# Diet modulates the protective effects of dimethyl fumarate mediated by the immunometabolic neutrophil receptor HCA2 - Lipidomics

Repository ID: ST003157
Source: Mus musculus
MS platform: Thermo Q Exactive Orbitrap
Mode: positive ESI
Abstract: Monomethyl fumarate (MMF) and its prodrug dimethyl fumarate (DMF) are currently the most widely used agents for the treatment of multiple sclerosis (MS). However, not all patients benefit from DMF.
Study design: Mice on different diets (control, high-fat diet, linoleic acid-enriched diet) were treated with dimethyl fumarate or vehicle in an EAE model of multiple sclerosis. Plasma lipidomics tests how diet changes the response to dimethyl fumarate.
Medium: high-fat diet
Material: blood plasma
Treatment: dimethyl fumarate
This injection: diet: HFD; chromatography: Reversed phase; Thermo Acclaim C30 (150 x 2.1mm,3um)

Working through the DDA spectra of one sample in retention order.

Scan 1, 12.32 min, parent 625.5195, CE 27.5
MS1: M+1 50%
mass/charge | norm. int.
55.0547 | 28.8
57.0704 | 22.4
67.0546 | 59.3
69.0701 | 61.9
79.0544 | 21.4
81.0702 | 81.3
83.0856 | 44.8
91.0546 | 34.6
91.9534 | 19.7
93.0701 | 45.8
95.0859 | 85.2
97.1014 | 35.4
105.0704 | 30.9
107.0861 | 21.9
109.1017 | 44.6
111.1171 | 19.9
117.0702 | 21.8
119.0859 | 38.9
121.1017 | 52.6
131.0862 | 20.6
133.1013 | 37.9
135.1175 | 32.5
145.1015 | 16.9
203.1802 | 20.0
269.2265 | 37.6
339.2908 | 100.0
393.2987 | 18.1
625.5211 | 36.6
C41H69O4+; most likely C41H70O5 as [M+H-H2O]+. No structure assigned. Class: Glycerolipids. (p = 0.90).
Peaks: 55.0547 C4H7+ | 57.0704 C4H9+ | 67.0546 C5H7+ | 69.0701 C5H9+ | 79.0544 C6H7+ | 81.0702 C6H9+ | 83.0856 C6H11+ | 91.0546 C7H7+ | 93.0701 C7H9+ | 95.0859 C7H11+ | 97.1014 C7H13+ | 105.0704 C8H9+ | 107.0861 C8H11+ | 109.1017 C8H13+ | 111.1171 C8H15+ | 117.0702 C9H9+ | 119.0859 C9H11+ | 121.1017 C9H13+ | 131.0862 C10H11+ | 133.1013 C10H13+ | 135.1175 C10H15+ | 145.1015 C11H13+ | 203.1802 C15H23+ | 269.2265 C20H29+ | 339.2908 C21H39O3+ | 393.2987 C24H41O4+ | 625.5211 C41H69O4+ (precursor)

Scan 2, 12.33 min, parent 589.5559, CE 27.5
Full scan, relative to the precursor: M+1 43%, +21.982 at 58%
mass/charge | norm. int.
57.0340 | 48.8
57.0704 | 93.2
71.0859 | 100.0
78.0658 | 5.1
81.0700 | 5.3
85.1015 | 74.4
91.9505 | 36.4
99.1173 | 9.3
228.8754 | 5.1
The ion is C39H73O3+. (p = 0.96).
Peaks: 57.0340 C3H5O+ | 57.0704 C4H9+ | 71.0859 C5H11+ | 81.0700 C6H9+ | 85.1015 C6H13+ | 99.1173 C7H15+

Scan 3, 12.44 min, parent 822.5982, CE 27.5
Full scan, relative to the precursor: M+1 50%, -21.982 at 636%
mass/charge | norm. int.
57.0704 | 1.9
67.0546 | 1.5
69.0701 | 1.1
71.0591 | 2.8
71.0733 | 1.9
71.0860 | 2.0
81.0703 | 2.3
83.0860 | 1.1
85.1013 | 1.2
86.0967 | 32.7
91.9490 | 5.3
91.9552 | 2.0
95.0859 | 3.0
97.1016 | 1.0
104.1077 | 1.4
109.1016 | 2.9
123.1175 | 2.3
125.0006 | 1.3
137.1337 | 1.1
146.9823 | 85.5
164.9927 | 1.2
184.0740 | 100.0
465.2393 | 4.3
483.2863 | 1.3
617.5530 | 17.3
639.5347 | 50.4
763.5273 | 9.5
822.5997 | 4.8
The ion is C45H86NNaO8P+. Class: Glycerophospholipids. Another ion of the same compound would help confirm this. (p = 0.98).
Peaks: 86.0967 C5H12N+ | 146.9823 C2H5NaO4P+ | 465.2393 C23H39NaO6P+ | 763.5273 C42H77NaO8P+ (loss of C3H9N) | 822.5997 C45H86NNaO8P+ (precursor)

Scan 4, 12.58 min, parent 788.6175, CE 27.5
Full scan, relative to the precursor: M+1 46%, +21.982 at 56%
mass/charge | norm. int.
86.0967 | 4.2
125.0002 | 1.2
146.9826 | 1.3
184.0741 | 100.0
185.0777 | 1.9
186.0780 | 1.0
Level 3: PC 36:1 | C44H86NO8P | [M+H]+.
Peaks: 86.0967 C5H12N+ | 184.0741 C5H15NO4P+

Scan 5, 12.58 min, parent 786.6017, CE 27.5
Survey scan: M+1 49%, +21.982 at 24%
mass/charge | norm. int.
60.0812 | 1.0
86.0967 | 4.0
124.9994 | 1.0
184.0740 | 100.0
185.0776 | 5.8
PC 36:2, C44H84NO8P, [M+H]+; phosphatidylcholine by its class-specific fragments.
Peaks: 184.0740 C5H15NO4P+

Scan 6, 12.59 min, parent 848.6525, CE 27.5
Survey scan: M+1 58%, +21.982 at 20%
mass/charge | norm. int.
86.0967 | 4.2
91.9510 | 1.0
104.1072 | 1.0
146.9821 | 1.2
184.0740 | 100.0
Level 3: PC O-42:6 | C50H90NO7P | [M+H]+.
Peaks: 86.0967 C5H12N+ | 184.0740 C5H15NO4P+

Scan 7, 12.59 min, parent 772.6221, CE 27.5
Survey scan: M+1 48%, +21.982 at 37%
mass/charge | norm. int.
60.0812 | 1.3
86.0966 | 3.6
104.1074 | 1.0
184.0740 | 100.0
Lipid PC O-36:2 (C44H86NO7P, [M+H]+); chains and positions are not fixed. (p = 0.96).
Peaks: 184.0740 C5H15NO4P+

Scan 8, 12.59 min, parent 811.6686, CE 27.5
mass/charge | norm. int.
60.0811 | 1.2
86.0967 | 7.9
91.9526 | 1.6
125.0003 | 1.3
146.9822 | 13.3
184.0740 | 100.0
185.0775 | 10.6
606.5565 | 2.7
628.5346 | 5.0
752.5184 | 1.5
Lipid SM 42:3;O2 (C47H91N2O6P, [M+H]+); chains and positions are not fixed. (p = 0.98).
Peaks: 86.0967 C5H12N+ | 184.0740 C5H15NO4P+

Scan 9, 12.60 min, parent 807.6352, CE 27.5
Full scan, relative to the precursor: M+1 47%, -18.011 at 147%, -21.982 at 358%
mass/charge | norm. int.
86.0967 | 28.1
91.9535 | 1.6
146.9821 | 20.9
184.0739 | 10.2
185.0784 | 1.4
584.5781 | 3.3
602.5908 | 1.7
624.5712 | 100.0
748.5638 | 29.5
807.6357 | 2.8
Lipid SM 40:2;O2 (C45H89N2O6P, [M+Na]+); chains and positions are not fixed. (p = 0.94).
Peaks: 86.0967 C5H12N+ | 146.9821 C2H5NaO4P+ | 748.5638 C42H80NNaO6P+ (loss of C3H9N) | 807.6357 C45H89N2NaO6P+ (precursor)

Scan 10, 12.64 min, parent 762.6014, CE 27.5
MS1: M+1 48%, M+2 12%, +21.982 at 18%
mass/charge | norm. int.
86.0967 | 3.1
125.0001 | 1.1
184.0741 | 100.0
Lipid PC 34:0 (C42H84NO8P, [M+H]+); chains and positions are not fixed. (p = 0.93).
Peaks: 184.0741 C5H15NO4P+

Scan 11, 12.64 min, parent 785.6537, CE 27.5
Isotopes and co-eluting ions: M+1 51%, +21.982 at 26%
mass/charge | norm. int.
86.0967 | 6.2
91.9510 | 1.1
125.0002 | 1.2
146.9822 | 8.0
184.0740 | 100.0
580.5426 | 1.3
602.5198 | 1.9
Lipid SM 40:2;O2 (C45H89N2O6P, [M+H]+); chains and positions are not fixed. (p = 0.94).
Peaks: 86.0967 C5H12N+ | 184.0740 C5H15NO4P+

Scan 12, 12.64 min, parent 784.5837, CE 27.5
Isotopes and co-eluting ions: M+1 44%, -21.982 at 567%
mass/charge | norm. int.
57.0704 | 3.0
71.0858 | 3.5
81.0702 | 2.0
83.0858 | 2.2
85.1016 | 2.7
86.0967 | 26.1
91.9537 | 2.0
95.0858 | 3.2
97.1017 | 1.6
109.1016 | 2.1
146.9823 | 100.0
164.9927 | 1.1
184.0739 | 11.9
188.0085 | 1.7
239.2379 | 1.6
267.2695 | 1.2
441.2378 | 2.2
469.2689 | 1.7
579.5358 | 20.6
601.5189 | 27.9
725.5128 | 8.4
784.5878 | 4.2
C42H84NO8P, [M+Na]+: PC 34:0 or an isomer (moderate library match). Belongs to phosphatidylcholine.
Peaks: 71.0858 C5H11+ | 81.0702 C6H9+ | 83.0858 C6H11+ | 85.1016 C6H13+ | 86.0967 C5H12N+ | 95.0858 C7H11+ | 97.1017 C7H13+ | 109.1016 C8H13+ | 146.9823 C2H5NaO4P+ | 725.5128 C39H75NaO8P+ (loss of C3H9N) | 784.5878 C42H84NNaO8P+ (precursor)

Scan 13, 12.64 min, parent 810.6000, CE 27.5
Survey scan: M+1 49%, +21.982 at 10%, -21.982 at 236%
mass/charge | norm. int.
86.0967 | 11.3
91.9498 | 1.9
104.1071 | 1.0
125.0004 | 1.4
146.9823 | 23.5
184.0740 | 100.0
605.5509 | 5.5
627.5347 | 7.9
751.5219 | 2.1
The ion is C44H86NNaO8P+. Class: Glycerophospholipids. (p = 0.95).
Peaks: 86.0967 C5H12N+ | 146.9823 C2H5NaO4P+

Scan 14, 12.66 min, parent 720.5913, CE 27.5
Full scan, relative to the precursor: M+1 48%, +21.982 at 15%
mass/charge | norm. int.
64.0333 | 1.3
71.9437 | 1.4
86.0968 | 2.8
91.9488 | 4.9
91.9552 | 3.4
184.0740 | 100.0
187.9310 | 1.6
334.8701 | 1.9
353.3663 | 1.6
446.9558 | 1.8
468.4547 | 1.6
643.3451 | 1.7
[M+H]+ of PC O-32:0, C40H82NO7P (rule-based lipid annotation).
Peaks: 184.0740 C5H15NO4P+

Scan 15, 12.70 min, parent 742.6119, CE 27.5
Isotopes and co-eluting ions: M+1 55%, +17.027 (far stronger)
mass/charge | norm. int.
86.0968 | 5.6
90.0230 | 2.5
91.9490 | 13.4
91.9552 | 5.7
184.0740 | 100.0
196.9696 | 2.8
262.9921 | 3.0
No annotation.

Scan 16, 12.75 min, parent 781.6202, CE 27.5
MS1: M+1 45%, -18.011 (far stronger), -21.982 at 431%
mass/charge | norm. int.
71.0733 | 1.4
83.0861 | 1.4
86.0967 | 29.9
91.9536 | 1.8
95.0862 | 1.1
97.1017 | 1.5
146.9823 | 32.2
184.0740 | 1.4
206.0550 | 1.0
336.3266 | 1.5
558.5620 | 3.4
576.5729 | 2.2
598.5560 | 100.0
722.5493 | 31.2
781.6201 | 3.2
C43H87N2NaO6P+; most likely C43H87N2O6P as [M+Na]+. No structure assigned. Class: Sphingolipids. (p = 0.97).
Peaks: 86.0967 C5H12N+ | 146.9823 C2H5NaO4P+ | 722.5493 C40H78NNaO6P+ (loss of C3H9N) | 781.6201 C43H87N2NaO6P+ (precursor)

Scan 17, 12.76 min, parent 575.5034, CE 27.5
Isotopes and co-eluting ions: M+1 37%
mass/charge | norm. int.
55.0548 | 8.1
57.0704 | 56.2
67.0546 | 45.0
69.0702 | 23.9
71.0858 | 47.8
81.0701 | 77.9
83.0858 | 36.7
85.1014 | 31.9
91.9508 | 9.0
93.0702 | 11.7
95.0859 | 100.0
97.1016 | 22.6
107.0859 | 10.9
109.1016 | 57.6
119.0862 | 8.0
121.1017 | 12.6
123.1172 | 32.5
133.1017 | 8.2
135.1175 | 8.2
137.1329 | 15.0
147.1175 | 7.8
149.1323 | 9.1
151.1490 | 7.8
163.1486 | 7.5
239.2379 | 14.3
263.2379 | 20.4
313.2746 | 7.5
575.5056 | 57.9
The ion is C37H67O4+. Class: Glycerolipids. (p = 1.00).
Peaks: 55.0548 C4H7+ | 57.0704 C4H9+ | 67.0546 C5H7+ | 69.0702 C5H9+ | 71.0858 C5H11+ | 81.0701 C6H9+ | 83.0858 C6H11+ | 85.1014 C6H13+ | 93.0702 C7H9+ | 95.0859 C7H11+ | 97.1016 C7H13+ | 107.0859 C8H11+ | 109.1016 C8H13+ | 119.0862 C9H11+ | 121.1017 C9H13+ | 123.1172 C9H15+ | 133.1017 C10H13+ | 135.1175 C10H15+ | 137.1329 C10H17+ | 147.1175 C11H15+ | 149.1323 C11H17+ | 151.1490 C11H19+ | 163.1486 C12H19+ | 239.2379 C16H31O+ | 263.2379 C18H31O+ | 313.2746 C19H37O3+ | 575.5056 C37H67O4+ (precursor)

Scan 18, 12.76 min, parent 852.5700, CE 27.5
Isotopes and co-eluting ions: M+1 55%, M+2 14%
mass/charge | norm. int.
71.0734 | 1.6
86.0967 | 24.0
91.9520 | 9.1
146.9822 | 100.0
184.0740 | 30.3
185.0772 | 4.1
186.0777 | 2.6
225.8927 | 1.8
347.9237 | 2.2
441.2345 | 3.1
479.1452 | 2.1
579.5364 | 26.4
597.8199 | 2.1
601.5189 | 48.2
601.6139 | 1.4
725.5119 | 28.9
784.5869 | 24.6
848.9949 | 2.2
Unassigned.

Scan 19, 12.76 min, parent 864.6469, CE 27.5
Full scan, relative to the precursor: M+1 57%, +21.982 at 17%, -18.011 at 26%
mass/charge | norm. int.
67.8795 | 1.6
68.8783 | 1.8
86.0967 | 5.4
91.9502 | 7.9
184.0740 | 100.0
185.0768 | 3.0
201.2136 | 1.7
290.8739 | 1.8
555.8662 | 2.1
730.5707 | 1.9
Level 3: PC 42:5 | C50H90NO8P | [M+H]+.
Peaks: 86.0967 C5H12N+ | 184.0740 C5H15NO4P+

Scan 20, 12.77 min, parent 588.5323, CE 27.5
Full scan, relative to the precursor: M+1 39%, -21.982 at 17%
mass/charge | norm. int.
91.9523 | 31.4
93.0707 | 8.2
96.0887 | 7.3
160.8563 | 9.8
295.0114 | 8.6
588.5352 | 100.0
No confident match or formula.

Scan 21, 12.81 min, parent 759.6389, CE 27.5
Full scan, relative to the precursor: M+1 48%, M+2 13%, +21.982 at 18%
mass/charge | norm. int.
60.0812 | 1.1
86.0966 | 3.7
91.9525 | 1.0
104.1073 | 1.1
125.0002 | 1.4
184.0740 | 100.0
SM 38:1;O2, C43H87N2O6P, [M+H]+; sphingomyelin by its class-specific fragments.
Peaks: 184.0740 C5H15NO4P+

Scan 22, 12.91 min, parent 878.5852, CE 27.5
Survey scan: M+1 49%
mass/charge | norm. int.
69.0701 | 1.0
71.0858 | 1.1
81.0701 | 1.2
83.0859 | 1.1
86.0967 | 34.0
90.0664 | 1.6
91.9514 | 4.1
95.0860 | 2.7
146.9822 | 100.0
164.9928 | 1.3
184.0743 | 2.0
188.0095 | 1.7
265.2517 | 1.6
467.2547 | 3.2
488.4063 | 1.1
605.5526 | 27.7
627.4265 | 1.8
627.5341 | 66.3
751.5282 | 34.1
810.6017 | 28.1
Unknown.
